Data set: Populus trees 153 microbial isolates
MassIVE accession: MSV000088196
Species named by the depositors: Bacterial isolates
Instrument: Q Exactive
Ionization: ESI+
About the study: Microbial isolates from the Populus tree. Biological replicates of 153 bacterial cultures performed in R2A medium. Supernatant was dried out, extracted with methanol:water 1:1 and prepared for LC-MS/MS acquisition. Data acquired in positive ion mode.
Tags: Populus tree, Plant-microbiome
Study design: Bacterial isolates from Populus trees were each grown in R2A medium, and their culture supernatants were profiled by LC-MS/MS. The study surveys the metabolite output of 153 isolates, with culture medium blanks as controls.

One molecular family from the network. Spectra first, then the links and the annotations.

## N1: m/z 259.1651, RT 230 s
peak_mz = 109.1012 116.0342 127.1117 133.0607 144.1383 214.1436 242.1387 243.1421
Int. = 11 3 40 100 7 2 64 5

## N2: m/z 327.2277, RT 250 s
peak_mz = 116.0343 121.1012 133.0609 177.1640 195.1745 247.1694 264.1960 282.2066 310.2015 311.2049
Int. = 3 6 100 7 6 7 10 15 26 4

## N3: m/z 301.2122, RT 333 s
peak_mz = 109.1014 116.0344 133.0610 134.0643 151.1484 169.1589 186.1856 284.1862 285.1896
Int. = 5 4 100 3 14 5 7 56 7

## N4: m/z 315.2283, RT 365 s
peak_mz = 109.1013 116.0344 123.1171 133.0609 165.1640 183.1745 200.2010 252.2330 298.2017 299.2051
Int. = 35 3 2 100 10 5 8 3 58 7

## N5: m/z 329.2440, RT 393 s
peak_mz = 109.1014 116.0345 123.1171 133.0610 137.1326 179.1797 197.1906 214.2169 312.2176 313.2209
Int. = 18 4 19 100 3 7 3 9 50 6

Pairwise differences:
N4 = N3 +CH2 (14.0161)
N5 = N4 +CH2 (14.0157)
N4 = N1 +C4H8 (56.0632)
N2 = N4 +C (11.9994)

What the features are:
N4: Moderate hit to Asn-C12:0, CCCCCCCCCCCC(=O)NC(CC(N)=O)C(=O)O; C16H30N2O4 as [M+H]+. The formula is firmer than the structure. Chain isomers are possible.
N3: C15H29N2O4+; most likely C15H28N2O4 as [M+H]+. No structure assigned. Class: Carboxylic acids and derivatives. Estimated probability 0.98.
N5: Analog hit: Asn-C19:0 | CCCCCCCCCCCCCCCCCCC(=O)NC(CC(N)=O)C(=O)O | [M+H]+ | delta -84.0939 | -C6H12. Formula C17H32N2O4, [M+H]+. The scaffold is a hypothesis.
N1: [M+H]+ of C12H22N2O4; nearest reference CCCCCCCC(=O)NC(CC(N)=O)C(=O)O, or a close isomer.
N2: The ion is C17H31N2O4+. Class: Carboxylic acids and derivatives. Estimated probability 1.00.
